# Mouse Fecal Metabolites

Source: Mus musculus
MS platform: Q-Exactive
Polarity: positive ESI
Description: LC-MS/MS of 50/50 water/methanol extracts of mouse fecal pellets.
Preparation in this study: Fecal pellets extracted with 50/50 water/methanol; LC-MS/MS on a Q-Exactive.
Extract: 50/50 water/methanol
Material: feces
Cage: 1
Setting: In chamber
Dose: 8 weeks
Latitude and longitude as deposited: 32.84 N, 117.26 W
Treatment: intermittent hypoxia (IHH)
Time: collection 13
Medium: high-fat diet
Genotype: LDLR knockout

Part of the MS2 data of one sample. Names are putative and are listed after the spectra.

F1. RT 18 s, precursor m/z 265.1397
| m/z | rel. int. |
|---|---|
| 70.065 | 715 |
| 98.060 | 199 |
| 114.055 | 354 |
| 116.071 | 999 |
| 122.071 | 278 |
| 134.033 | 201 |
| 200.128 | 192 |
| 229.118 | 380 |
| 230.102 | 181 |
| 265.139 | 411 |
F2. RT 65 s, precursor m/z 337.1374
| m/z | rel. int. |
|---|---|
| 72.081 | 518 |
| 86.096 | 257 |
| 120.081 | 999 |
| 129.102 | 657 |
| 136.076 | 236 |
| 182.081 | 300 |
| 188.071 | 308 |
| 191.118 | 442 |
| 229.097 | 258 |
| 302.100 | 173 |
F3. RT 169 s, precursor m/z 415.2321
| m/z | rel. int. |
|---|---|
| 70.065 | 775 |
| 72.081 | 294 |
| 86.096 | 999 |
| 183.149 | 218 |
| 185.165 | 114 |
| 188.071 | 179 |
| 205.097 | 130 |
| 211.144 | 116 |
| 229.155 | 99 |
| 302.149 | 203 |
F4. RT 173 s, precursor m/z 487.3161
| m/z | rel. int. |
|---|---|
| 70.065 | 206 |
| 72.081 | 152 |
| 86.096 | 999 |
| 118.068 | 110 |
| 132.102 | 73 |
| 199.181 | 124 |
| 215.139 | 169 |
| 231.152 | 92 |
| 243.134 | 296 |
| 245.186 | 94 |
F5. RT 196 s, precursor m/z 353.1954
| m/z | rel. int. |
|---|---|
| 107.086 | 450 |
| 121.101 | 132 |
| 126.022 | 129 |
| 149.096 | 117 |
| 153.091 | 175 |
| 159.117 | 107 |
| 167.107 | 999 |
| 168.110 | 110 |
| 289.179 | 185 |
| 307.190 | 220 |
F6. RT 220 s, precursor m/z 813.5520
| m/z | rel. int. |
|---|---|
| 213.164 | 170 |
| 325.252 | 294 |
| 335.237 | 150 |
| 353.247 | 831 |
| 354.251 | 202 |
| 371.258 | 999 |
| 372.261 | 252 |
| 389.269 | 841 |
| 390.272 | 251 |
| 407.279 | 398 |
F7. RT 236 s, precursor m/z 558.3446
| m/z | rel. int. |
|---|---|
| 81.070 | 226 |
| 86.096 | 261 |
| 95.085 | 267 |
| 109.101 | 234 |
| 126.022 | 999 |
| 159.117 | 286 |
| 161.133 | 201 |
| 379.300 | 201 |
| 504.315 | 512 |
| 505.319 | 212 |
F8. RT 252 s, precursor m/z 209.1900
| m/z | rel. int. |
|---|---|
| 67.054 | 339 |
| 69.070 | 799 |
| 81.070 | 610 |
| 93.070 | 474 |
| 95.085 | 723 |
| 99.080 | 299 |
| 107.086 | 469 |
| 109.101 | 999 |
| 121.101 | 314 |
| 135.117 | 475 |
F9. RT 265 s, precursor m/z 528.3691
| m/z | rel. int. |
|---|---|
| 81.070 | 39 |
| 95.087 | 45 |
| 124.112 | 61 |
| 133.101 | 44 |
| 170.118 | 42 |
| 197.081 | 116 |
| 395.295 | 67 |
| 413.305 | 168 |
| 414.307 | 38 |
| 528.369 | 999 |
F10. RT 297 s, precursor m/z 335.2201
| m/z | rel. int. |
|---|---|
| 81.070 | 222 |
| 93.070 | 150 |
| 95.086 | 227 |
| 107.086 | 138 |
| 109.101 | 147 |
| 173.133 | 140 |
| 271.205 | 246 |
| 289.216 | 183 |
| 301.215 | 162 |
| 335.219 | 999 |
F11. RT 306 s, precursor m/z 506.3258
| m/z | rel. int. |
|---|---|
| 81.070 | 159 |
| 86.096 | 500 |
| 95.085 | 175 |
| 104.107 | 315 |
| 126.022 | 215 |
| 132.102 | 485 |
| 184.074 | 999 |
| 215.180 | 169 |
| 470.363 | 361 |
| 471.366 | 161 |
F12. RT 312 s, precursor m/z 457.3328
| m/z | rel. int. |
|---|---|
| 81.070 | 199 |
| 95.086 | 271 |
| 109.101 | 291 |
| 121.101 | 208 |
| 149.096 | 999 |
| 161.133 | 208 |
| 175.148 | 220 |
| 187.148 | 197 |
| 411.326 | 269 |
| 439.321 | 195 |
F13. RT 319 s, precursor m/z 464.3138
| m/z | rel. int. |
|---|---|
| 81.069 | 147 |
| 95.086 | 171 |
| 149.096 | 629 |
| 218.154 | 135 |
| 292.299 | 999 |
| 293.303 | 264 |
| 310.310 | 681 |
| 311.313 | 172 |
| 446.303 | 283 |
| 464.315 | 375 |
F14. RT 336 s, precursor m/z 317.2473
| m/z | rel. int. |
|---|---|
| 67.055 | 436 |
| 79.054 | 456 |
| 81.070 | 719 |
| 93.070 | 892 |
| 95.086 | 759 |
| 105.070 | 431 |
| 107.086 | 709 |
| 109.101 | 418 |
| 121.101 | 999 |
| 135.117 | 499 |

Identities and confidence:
F1 (265.1397): Ion C10H21N2O6+, likely [M+H]+ of C10H20N2O6; structure open. Confidence 0.94.
Assigned peaks: 70.065 = C4H8N+; 98.060 = C5H8NO+; 114.055 = C5H8NO2+; 116.071 = C5H10NO2+; 229.118 = C10H17N2O4+; 230.102 = C10H16NO5+; 265.139 = precursor
F2 (337.1374): The ion is C14H22N2NaO6+. This ion alone may not settle the call.
Assigned peaks: 72.081 = C4H10N+; 86.096 = C5H12N+; 120.081 = C8H10N+; 129.102 = C6H13N2O+; 136.076 = C8H10NO+; 182.081 = C9H12NO3+; 188.071 = C11H10NO2+; 191.118 = C11H15N2O+; 229.097 = C13H13N2O2+
F3 (415.2321): Ion C22H31N4O4+, likely [M+H]+ of C22H30N4O4; structure open.
Structure candidates for C22H30N4O4 [M+H]+, most likely first: CCC(C)C(NC(=O)C1CCCN1C(=O)C(N)Cc1c[nH]c2ccccc12)C(=O)O 0.49; CC(C)CC(NC(=O)C1CCCN1C(=O)C(N)Cc1c[nH]c2ccccc12)C(=O)O 0.05; none of these 0.46
Assigned peaks: 70.065 = C4H8N+; 72.081 = C4H10N+; 86.096 = C5H12N+; 183.149 = C10H19N2O+; 185.165 = C10H21N2O+; 188.071 = C11H10NO2+; 205.097 = C11H13N2O2+; 211.144 = C11H19N2O2+; 229.155 = C11H21N2O3+; 302.149 = C16H20N3O3+
F4 (487.3161): Ion C23H43N4O7+, likely [M+H]+ of C23H42N4O7; structure open. Confidence 0.92.
Assigned peaks: 70.065 = C4H8N+; 72.081 = C4H10N+; 86.096 = C5H12N+; 132.102 = C6H14NO2+; 199.181 = C11H23N2O+; 215.139 = C10H19N2O3+; 243.134 = C11H19N2O4+; 245.186 = C12H25N2O3+
F5 (353.1954): Ion C19H29O6+, likely [M+H]+ of C19H28O6; structure open.
Assigned peaks: 107.086 = C8H11+; 121.101 = C9H13+; 149.096 = C10H13O+; 153.091 = C9H13O2+; 159.117 = C12H15+; 167.107 = C10H15O2+; 289.179 = C18H25O3+; 307.190 = C18H27O4+
F6 (813.5520): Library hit: 3-alpha-7-beta-12-keto; C24H38O5; [2M+H]+; CC(CCC(=O)O)C1CCC2C3C(O)CC4CC(O)CCC4(C)C3CC(=O)C12C.
Assigned peaks: 213.164 = C16H21+; 325.252 = C23H33O+; 335.237 = C24H31O+; 353.247 = C24H33O2+; 371.258 = C24H35O3+; 389.269 = C24H37O4+; 407.279 = C24H39O5+
F7 (558.3446): Ion C29H52NO7S+, likely [M+H]+ of C29H51NO7S; structure open.
Assigned peaks: 81.070 = C6H9+; 86.096 = C5H12N+; 95.085 = C7H11+; 109.101 = C8H13+; 126.022 = C2H8NO3S+; 159.117 = C12H15+; 161.133 = C12H17+; 379.300 = C27H39O+; 504.315 = C29H46NO4S+
F8 (209.1900): Formula only (level 4): ion C14H25O+; adduct uncertain.
Assigned peaks: 67.054 = C5H7+; 69.070 = C5H9+; 81.070 = C6H9+; 93.070 = C7H9+; 95.085 = C7H11+; 99.080 = C6H11O+; 107.086 = C8H11+; 109.101 = C8H13+; 121.101 = C9H13+; 135.117 = C10H15+
F9 (528.3691): The ion is best explained as C32H50NO5+.
Assigned peaks: 81.070 = C6H9+; 95.087 = C7H11+; 124.112 = C8H14N+; 133.101 = C10H13+; 170.118 = C9H16NO2+; 197.081 = C10H13O4+; 395.295 = C27H39O2+; 413.305 = C27H41O3+; 528.369 = precursor
F10 (335.2201): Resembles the [M+H-2H2O]+ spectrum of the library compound (CC1CCC2(CO)C(C(=O)O)=CCCC2C1(C)CCC(CO)CCO, m/z 319.2268); the precursor differs by +O. That gives C20H31O4+. Treat the relationship as a lead only.
Assigned peaks: 81.070 = C6H9+; 93.070 = C7H9+; 95.086 = C7H11+; 107.086 = C8H11+; 109.101 = C8H13+; 173.133 = C13H17+; 271.205 = C19H27O+; 289.216 = C19H29O2+; 335.219 = precursor
F11 (506.3258): lysophosphatidylcholine; LPC 17:2; C25H48NO7P; [M+H]+.
Assigned peaks: 81.070 = C6H9+; 86.096 = C5H12N+; 95.085 = C7H11+; 104.107 = C5H14NO+; 132.102 = C6H14NO2+; 184.074 = C5H15NO4P+; 215.180 = C16H23+
F12 (457.3328): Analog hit: Maslinic acid | CC1(C)CCC2(C(=O)O)CCC3(C)C(=CCC4C5(C)CC(O)C(O)C(C)(C)C5CCC43C)C2C1 | [M+H-H2O]+ | delta +1.9793 | +O -CH2. Ion formula C29H45O4+. Treat the relationship as a lead only.
Assigned peaks: 81.070 = C6H9+; 95.086 = C7H11+; 109.101 = C8H13+; 121.101 = C9H13+; 149.096 = C10H13O+; 161.133 = C12H17+; 175.148 = C13H19+; 187.148 = C14H19+; 411.326 = C28H43O2+; 439.321 = C29H43O3+
F13 (464.3138): The ion is C25H47KNO4+. This ion alone may not settle the call.
Assigned peaks: 81.069 = C6H9+; 95.086 = C7H11+; 149.096 = C10H13O+; 218.154 = C14H20NO+; 292.299 = C20H38N+; 310.310 = C20H40NO+; 446.303 = C25H45KNO3+; 464.315 = precursor
F14 (317.2473): Level 3: related to FA 18:4 ethyl ester, with +C (+12.0000 Da). So [M+H]+ of C21H32O2. The formula is firmer than the structure.
Assigned peaks: 67.055 = C5H7+; 79.054 = C6H7+; 81.070 = C6H9+; 93.070 = C7H9+; 95.086 = C7H11+; 105.070 = C8H9+; 107.086 = C8H11+; 109.101 = C8H13+; 121.101 = C9H13+; 135.117 = C10H15+
